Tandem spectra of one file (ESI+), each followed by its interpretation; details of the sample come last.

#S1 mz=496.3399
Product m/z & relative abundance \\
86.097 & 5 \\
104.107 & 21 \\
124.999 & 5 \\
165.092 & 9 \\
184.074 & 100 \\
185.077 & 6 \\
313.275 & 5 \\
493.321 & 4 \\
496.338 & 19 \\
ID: The ion is C24H51NO7P+. Class: Glycerophospholipids. (p = 0.99). RT = 390 s.
Peak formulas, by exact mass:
  m/z 496.338 precursor
  m/z 313.275 C19H37O3+
  m/z 165.092 C10H13O2+
  m/z 124.999 C2H6O4P+
  m/z 104.107 C5H14NO+
  m/z 86.097 C5H12N+

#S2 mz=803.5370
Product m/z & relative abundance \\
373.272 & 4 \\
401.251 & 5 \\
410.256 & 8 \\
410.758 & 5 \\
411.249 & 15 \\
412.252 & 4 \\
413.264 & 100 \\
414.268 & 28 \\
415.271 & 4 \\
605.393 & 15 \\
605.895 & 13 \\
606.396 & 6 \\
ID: The ion is C48H76NaO8+. Class: Steroids and steroid derivatives. (p = 1.00). RT = 339 s

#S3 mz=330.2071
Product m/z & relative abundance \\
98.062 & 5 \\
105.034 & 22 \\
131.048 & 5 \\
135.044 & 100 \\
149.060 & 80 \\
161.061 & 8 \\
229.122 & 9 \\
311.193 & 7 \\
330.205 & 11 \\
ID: The ion is C20H28NO3+. Class: Benzodioxoles. (p = 1.00). RT = 386 s.
Peak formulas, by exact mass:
  m/z 330.205 precursor
  m/z 229.122 C15H17O2+
  m/z 149.060 C9H9O2+
  m/z 135.044 C8H7O2+
  m/z 131.048 C9H7O+
  m/z 105.034 C7H5O+
  m/z 98.062 C5H8NO+

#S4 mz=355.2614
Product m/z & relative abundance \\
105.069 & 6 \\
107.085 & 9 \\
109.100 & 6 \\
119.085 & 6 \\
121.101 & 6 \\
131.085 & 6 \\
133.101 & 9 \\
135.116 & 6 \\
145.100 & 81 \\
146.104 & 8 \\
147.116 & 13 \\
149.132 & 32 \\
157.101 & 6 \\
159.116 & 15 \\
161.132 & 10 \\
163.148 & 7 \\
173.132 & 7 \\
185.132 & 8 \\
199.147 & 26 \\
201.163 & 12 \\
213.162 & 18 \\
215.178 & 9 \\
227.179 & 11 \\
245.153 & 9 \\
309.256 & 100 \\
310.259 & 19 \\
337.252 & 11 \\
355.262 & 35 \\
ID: The ion is C24H35O2+. Class: Steroids and steroid derivatives. May be an in-source fragment. (p = 1.00). RT = 338 s.
Peak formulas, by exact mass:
  m/z 355.262 precursor
  m/z 337.252 C24H33O+ (H2O lost)
  m/z 309.256 C23H33+ (CH2O2 lost)
  m/z 245.153 C16H21O2+
  m/z 227.179 C17H23+
  m/z 215.178 C16H23+
  m/z 213.162 C16H21+
  m/z 201.163 C15H21+
  m/z 199.147 C15H19+
  m/z 185.132 C14H17+
  m/z 173.132 C13H17+
  m/z 163.148 C12H19+
  m/z 161.132 C12H17+
  m/z 159.116 C12H15+
  m/z 157.101 C12H13+
  m/z 149.132 C11H17+
  m/z 147.116 C11H15+
  m/z 145.100 C11H13+
  m/z 135.116 C10H15+
  m/z 133.101 C10H13+
  m/z 131.085 C10H11+
  m/z 121.101 C9H13+
  m/z 119.085 C9H11+
  m/z 109.100 C8H13+
  m/z 107.085 C8H11+
  m/z 105.069 C8H9+

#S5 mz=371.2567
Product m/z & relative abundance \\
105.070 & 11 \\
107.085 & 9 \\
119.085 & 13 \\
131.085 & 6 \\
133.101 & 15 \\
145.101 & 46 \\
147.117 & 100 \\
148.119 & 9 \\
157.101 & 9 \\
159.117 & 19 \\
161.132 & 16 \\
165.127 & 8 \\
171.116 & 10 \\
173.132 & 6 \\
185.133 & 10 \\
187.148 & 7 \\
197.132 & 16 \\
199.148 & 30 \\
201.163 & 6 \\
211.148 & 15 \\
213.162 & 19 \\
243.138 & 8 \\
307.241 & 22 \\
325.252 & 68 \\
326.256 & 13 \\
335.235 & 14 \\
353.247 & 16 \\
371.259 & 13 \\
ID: The ion is C24H35O3+. Class: Steroids and steroid derivatives. (p = 1.00). RT = 343 s.
Peak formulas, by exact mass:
  m/z 371.259 precursor
  m/z 353.247 C24H33O2+ (H2O lost)
  m/z 335.235 C24H31O+ (2 H2O lost)
  m/z 325.252 C23H33O+ (CH2O2 lost)
  m/z 307.241 C23H31+ (CH2O2 + H2O lost)
  m/z 243.138 C16H19O2+
  m/z 213.162 C16H21+
  m/z 211.148 C16H19+
  m/z 201.163 C15H21+
  m/z 199.148 C15H19+
  m/z 197.132 C15H17+
  m/z 187.148 C14H19+
  m/z 185.133 C14H17+
  m/z 173.132 C13H17+
  m/z 171.116 C13H15+
  m/z 165.127 C11H17O+
  m/z 161.132 C12H17+
  m/z 159.117 C12H15+
  m/z 157.101 C12H13+
  m/z 147.117 C11H15+
  m/z 145.101 C11H13+
  m/z 133.101 C10H13+
  m/z 131.085 C10H11+
  m/z 119.085 C9H11+
  m/z 107.085 C8H11+
  m/z 105.070 C8H9+

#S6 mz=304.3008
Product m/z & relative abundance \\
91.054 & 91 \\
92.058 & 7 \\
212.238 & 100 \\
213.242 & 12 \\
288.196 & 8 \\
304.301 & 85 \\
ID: [M]+ of C21H38N: Benzododecinium, CCCCCCCCCCCC[N+](C)(C)Cc1ccccc1, or an isomer much like it. Class: Benzene and substituted derivatives. (p = 0.94). RT = 389 s.
Peak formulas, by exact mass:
  m/z 304.301 precursor
  m/z 212.238 C14H30N+ (C7H8 lost)
  m/z 91.054 C7H7+
Candidates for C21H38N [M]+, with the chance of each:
  Benzododecinium, CCCCCCCCCCCC[N+](C)(C)Cc1ccccc1: 0.94
  none of these: 0.06

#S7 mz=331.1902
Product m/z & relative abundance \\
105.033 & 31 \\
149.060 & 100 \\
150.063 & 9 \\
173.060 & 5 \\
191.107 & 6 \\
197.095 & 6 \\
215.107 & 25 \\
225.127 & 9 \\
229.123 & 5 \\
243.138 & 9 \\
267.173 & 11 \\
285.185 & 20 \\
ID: Ion formula probably C20H27O4+. (p = 0.80). RT = 366 s.
Peak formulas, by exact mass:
  m/z 285.185 C19H25O2+ (CH2O2 lost)
  m/z 267.173 C19H23O+ (CH2O2 + H2O lost)
  m/z 243.138 C16H19O2+ (C4H8O2 lost)
  m/z 229.123 C15H17O2+
  m/z 225.127 C16H17O+
  m/z 215.107 C14H15O2+
  m/z 197.095 C14H13O+
  m/z 191.107 C12H15O2+
  m/z 173.060 C11H9O2+
  m/z 149.060 C9H9O2+
  m/z 105.033 C7H5O+

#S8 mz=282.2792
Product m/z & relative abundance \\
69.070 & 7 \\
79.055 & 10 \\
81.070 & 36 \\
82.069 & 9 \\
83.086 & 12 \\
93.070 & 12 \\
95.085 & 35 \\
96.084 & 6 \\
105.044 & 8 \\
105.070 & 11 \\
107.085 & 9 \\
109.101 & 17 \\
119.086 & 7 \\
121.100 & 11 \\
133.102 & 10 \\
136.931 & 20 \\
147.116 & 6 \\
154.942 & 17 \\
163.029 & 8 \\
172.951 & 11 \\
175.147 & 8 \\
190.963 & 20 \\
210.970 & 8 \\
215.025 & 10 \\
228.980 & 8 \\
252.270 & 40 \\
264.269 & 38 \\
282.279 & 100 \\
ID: The ion is C18H36NO+. (p = 0.99). RT = 371 s.
Peak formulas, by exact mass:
  m/z 282.279 precursor
  m/z 264.269 C18H34N+ (H2O lost)
  m/z 252.270 C17H34N+ (CH2O lost)
  m/z 147.116 C11H15+
  m/z 133.102 C10H13+
  m/z 121.100 C9H13+
  m/z 119.086 C9H11+
  m/z 109.101 C8H13+
  m/z 107.085 C8H11+
  m/z 105.070 C8H9+
  m/z 95.085 C7H11+
  m/z 93.070 C7H9+
  m/z 83.086 C6H11+
  m/z 81.070 C6H9+
  m/z 79.055 C6H7+
  m/z 69.070 C5H9+

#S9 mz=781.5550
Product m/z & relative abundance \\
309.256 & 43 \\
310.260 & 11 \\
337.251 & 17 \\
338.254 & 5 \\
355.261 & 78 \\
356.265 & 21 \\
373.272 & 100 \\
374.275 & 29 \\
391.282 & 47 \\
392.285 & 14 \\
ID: The ion is C48H77O8+. Class: Steroids and steroid derivatives. (p = 1.00). RT = 338 s.
Peak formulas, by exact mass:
  m/z 391.282 C24H39O4+
  m/z 373.272 C24H37O3+
  m/z 355.261 C24H35O2+
  m/z 337.251 C24H33O+
  m/z 309.256 C23H33+

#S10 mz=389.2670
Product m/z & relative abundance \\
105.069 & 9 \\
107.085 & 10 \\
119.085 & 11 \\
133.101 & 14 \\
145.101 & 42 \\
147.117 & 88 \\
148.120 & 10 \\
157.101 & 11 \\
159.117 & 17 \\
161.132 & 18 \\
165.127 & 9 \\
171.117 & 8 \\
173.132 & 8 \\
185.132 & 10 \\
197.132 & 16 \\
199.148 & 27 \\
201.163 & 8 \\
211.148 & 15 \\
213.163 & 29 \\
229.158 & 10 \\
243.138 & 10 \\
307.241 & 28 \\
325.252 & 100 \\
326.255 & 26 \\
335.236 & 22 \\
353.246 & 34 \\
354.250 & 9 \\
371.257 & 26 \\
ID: The ion is C24H37O4+. Class: Steroids and steroid derivatives. (p = 1.00). RT = 343 s.
Peak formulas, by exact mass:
  m/z 371.257 C24H35O3+ (H2O lost)
  m/z 353.246 C24H33O2+ (2 H2O lost)
  m/z 335.236 C24H31O+ (3 H2O lost)
  m/z 325.252 C23H33O+ (CH2O2 + H2O lost)
  m/z 307.241 C23H31+ (CH6O4 lost)
  m/z 243.138 C16H19O2+
  m/z 229.158 C16H21O+
  m/z 213.163 C16H21+
  m/z 211.148 C16H19+
  m/z 201.163 C15H21+
  m/z 199.148 C15H19+
  m/z 197.132 C15H17+
  m/z 185.132 C14H17+
  m/z 173.132 C13H17+
  m/z 171.117 C13H15+
  m/z 165.127 C11H17O+
  m/z 161.132 C12H17+
  m/z 159.117 C12H15+
  m/z 157.101 C12H13+
  m/z 147.117 C11H15+
  m/z 145.101 C11H13+
  m/z 133.101 C10H13+
  m/z 119.085 C9H11+
  m/z 107.085 C8H11+
  m/z 105.069 C8H9+

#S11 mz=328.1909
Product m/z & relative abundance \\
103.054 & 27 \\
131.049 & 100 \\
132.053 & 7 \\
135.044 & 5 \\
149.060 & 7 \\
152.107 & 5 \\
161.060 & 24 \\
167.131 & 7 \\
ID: The ion is C20H26NO3+. Class: Benzodioxoles. (p = 1.00). RT = 377 s.
Peak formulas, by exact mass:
  m/z 161.060 C10H9O2+
  m/z 152.107 C9H14NO+
  m/z 149.060 C9H9O2+
  m/z 135.044 C8H7O2+
  m/z 131.049 C9H7O+
  m/z 103.054 C8H7+

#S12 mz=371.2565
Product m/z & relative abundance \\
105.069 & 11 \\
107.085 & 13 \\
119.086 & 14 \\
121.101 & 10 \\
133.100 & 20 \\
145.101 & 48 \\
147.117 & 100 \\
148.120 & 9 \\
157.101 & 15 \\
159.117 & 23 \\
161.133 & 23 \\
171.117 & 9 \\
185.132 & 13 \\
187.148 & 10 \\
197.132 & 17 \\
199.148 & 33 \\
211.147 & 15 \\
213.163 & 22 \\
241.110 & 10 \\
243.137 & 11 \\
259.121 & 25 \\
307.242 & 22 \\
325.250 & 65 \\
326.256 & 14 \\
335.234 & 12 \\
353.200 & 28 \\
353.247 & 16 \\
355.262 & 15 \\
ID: The ion is C24H35O3+. Class: Steroids and steroid derivatives. (p = 1.00). RT = 344 s.
Peak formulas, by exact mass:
  m/z 353.247 C24H33O2+ (H2O lost)
  m/z 335.234 C24H31O+ (2 H2O lost)
  m/z 325.250 C23H33O+ (CH2O2 lost)
  m/z 307.242 C23H31+ (CH2O2 + H2O lost)
  m/z 243.137 C16H19O2+
  m/z 213.163 C16H21+
  m/z 211.147 C16H19+
  m/z 199.148 C15H19+
  m/z 197.132 C15H17+
  m/z 187.148 C14H19+
  m/z 185.132 C14H17+
  m/z 171.117 C13H15+
  m/z 161.133 C12H17+
  m/z 159.117 C12H15+
  m/z 157.101 C12H13+
  m/z 147.117 C11H15+
  m/z 145.101 C11H13+
  m/z 133.100 C10H13+
  m/z 121.101 C9H13+
  m/z 119.086 C9H11+
  m/z 107.085 C8H11+
  m/z 105.069 C8H9+

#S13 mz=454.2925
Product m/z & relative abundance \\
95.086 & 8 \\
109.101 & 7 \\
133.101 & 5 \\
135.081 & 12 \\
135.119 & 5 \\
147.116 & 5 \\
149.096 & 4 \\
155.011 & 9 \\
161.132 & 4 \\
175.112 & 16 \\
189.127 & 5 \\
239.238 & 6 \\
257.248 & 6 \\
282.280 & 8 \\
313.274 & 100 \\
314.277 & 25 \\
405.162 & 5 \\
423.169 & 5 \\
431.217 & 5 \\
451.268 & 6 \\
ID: LPE 16:0, C21H44NO7P, [M+H]+; lysophosphatidylethanolamine by its class-specific fragments. RT = 379 s.
Peak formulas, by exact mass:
  m/z 313.274 C19H37O3+
  m/z 282.280 C18H36NO+
  m/z 257.248 C16H33O2+
  m/z 239.238 C16H31O+
  m/z 189.127 C13H17O+
  m/z 175.112 C12H15O+
  m/z 161.132 C12H17+
  m/z 149.096 C10H13O+
  m/z 147.116 C11H15+
  m/z 135.081 C9H11O+
  m/z 133.101 C10H13+
  m/z 109.101 C8H13+
  m/z 95.086 C7H11+

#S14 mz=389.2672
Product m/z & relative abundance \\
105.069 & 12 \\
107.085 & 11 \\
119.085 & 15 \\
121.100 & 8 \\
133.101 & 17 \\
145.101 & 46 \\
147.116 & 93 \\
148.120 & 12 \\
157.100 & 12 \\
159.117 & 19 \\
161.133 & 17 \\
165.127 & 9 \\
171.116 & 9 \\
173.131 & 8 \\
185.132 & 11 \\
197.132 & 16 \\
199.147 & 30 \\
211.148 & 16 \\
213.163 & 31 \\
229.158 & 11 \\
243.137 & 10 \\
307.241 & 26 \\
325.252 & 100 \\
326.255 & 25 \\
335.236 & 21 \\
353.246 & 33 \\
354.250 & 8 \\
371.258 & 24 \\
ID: The ion is C24H37O4+. Class: Steroids and steroid derivatives. (p = 1.00). RT = 344 s.
Peak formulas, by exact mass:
  m/z 371.258 C24H35O3+ (H2O lost)
  m/z 353.246 C24H33O2+ (2 H2O lost)
  m/z 335.236 C24H31O+ (3 H2O lost)
  m/z 325.252 C23H33O+ (CH2O2 + H2O lost)
  m/z 307.241 C23H31+ (CH6O4 lost)
  m/z 243.137 C16H19O2+
  m/z 229.158 C16H21O+
  m/z 213.163 C16H21+
  m/z 211.148 C16H19+
  m/z 199.147 C15H19+
  m/z 197.132 C15H17+
  m/z 185.132 C14H17+
  m/z 173.131 C13H17+
  m/z 171.116 C13H15+
  m/z 165.127 C11H17O+
  m/z 161.133 C12H17+
  m/z 159.117 C12H15+
  m/z 157.100 C12H13+
  m/z 147.116 C11H15+
  m/z 145.101 C11H13+
  m/z 133.101 C10H13+
  m/z 121.100 C9H13+
  m/z 119.085 C9H11+
  m/z 107.085 C8H11+
  m/z 105.069 C8H9+

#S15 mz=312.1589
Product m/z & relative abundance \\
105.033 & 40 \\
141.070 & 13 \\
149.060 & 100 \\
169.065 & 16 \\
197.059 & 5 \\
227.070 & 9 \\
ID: The ion is C19H22NO3+. Class: Benzodioxoles. (p = 1.00). RT = 359 s.
Peak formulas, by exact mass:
  m/z 227.070 C14H11O3+ (C5H11N lost)
  m/z 197.059 C13H9O2+
  m/z 169.065 C12H9O+
  m/z 149.060 C9H9O2+
  m/z 141.070 C11H9+
  m/z 105.033 C7H5O+

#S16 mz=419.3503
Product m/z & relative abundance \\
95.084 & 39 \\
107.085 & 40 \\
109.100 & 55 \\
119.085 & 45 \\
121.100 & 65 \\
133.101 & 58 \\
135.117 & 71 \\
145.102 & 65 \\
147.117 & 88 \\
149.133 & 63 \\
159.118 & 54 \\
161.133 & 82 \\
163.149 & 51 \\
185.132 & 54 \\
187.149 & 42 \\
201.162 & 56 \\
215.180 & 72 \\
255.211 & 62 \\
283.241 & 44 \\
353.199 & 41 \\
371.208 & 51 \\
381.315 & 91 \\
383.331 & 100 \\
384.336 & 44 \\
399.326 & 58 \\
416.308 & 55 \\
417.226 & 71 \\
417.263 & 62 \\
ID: The ion is C27H47O3+. Class: Steroids and steroid derivatives. (p = 0.98). RT = 351 s.
Peak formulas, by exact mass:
  m/z 383.331 C27H43O+ (2 H2O lost)
  m/z 215.180 C16H23+
  m/z 201.162 C15H21+
  m/z 187.149 C14H19+
  m/z 185.132 C14H17+
  m/z 163.149 C12H19+
  m/z 161.133 C12H17+
  m/z 159.118 C12H15+
  m/z 149.133 C11H17+
  m/z 147.117 C11H15+
  m/z 145.102 C11H13+
  m/z 135.117 C10H15+
  m/z 133.101 C10H13+
  m/z 121.100 C9H13+
  m/z 119.085 C9H11+
  m/z 109.100 C8H13+
  m/z 107.085 C8H11+
  m/z 95.084 C7H11+
Candidates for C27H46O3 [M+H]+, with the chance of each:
  16alpha,27-dihydroxycholesterol, CC(CO)CCCC(C)C1C(O)CC2C3CC=C4CC(O)CCC4(C)C3CCC21C: 0.06
  24S,25-dihydroxycholesterol, CC(CCC(O)C(C)(C)O)C1CCC2C3CC=C4CC(O)CCC4(C)C3CCC12C: 0.04
  24,26-dihydroxycholesterol, CC(CO)C(O)CCC(C)C1CCC2C3CC=C4CC(O)CCC4(C)C3CCC12C: 0.03
  7alpha,25-dihydroxycholesterol, CC(CCCC(C)(C)O)C1CCC2C3C(O)C=C4CC(O)CCC4(C)C3CCC12C: 0.03
  none of these: 0.84

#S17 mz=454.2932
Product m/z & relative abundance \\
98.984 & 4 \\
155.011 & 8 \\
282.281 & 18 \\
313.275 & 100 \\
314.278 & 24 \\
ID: [M+H]+ of C21H44NO7P. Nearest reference: LPE 16:0; the fit is partial. (lysophosphatidylethanolamine). RT = 385 s.
Peak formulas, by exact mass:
  m/z 313.275 C19H37O3+
  m/z 282.281 C18H36NO+
  m/z 98.984 H4O4P+

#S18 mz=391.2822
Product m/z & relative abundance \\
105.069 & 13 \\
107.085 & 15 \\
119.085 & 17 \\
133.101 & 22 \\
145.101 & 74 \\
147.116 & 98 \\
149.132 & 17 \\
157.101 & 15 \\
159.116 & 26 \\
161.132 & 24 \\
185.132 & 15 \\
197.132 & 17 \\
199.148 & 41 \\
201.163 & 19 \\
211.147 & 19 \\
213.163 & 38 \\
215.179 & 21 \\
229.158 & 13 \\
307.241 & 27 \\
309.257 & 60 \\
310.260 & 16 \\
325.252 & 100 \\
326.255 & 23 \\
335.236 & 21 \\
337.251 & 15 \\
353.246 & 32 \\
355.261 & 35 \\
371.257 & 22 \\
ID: The ion is C24H39O4+. Class: Steroids and steroid derivatives. (p = 1.00). RT = 341 s.
Peak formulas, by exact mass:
  m/z 355.261 C24H35O2+ (2 H2O lost)
  m/z 337.251 C24H33O+ (3 H2O lost)
  m/z 325.252 C23H33O+ (CH6O3 lost)
  m/z 309.257 C23H33+ (CH6O4 lost)
  m/z 307.241 C23H31+ (CH8O4 lost)
  m/z 229.158 C16H21O+
  m/z 215.179 C16H23+
  m/z 213.163 C16H21+
  m/z 211.147 C16H19+
  m/z 201.163 C15H21+
  m/z 199.148 C15H19+
  m/z 197.132 C15H17+
  m/z 185.132 C14H17+
  m/z 161.132 C12H17+
  m/z 159.116 C12H15+
  m/z 157.101 C12H13+
  m/z 149.132 C11H17+
  m/z 147.116 C11H15+
  m/z 145.101 C11H13+
  m/z 133.101 C10H13+
  m/z 119.085 C9H11+
  m/z 107.085 C8H11+
  m/z 105.069 C8H9+

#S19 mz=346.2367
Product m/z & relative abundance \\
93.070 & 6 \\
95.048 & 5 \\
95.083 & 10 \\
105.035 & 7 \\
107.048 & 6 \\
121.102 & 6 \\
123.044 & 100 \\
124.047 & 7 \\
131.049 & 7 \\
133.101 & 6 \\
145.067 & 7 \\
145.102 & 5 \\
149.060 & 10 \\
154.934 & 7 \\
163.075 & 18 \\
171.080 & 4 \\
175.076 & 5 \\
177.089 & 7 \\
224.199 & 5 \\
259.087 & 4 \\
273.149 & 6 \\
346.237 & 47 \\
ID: The ion is C21H32NO3+. (p = 0.99). RT = 351 s.
Peak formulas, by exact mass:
  m/z 346.237 precursor
  m/z 273.149 C17H21O3+ (C4H11N lost)
  m/z 224.199 C14H26NO+
  m/z 177.089 C11H13O2+
  m/z 175.076 C11H11O2+
  m/z 171.080 C12H11O+
  m/z 163.075 C10H11O2+
  m/z 149.060 C9H9O2+
  m/z 145.102 C11H13+
  m/z 133.101 C10H13+
  m/z 131.049 C9H7O+
  m/z 123.044 C7H7O2+
  m/z 121.102 C9H13+
  m/z 107.048 C7H7O+
  m/z 105.035 C7H5O+
  m/z 95.048 C6H7O+
  m/z 93.070 C7H9+

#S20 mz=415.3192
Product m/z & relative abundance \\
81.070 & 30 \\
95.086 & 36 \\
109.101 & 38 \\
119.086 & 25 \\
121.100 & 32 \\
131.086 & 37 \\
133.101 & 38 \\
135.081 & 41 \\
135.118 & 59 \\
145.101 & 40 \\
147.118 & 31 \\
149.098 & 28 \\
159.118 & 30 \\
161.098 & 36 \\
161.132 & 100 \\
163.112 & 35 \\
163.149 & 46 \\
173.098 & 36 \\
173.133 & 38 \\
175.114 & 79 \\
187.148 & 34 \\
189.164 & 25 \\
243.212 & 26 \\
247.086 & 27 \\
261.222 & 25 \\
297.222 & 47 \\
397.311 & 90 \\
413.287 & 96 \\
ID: The ion is C27H43O3+. (p = 0.96). RT = 381 s.
Peak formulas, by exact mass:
  m/z 397.311 C27H41O2+ (H2O lost)
  m/z 297.222 C21H29O+
  m/z 261.222 C18H29O+
  m/z 243.212 C18H27+
  m/z 189.164 C14H21+
  m/z 187.148 C14H19+
  m/z 173.133 C13H17+
  m/z 163.149 C12H19+
  m/z 163.112 C11H15O+
  m/z 161.132 C12H17+
  m/z 159.118 C12H15+
  m/z 147.118 C11H15+
  m/z 145.101 C11H13+
  m/z 135.118 C10H15+
  m/z 135.081 C9H11O+
  m/z 133.101 C10H13+
  m/z 131.086 C10H11+
  m/z 121.100 C9H13+
  m/z 119.086 C9H11+
  m/z 109.101 C8H13+
  m/z 95.086 C7H11+
  m/z 81.070 C6H9+

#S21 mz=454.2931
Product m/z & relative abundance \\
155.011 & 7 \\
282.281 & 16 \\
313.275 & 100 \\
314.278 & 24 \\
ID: lysophosphatidylethanolamine; LPE 16:0; C21H44NO7P; [M+H]+. RT = 387 s.
Peak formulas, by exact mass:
  m/z 313.275 C19H37O3+
  m/z 282.281 C18H36NO+

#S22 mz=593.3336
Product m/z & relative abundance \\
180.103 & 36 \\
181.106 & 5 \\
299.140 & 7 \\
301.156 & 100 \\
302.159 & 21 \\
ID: The ion is C33H45N4O6+. Class: Tetrapyrroles and derivatives. (p = 1.00). RT = 400 s.
Peak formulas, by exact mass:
  m/z 180.103 C10H14NO2+

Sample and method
Species: Homo sapiens
MS platform: impact
Study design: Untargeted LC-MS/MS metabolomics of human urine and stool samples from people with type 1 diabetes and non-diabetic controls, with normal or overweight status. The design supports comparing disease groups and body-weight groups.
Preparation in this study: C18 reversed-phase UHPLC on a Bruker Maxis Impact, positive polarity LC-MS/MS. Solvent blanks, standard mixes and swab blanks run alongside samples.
Sample: method: C18 RP-UHPLC, positive mode, Bruker Maxis Impact; material: Urine
Dataset: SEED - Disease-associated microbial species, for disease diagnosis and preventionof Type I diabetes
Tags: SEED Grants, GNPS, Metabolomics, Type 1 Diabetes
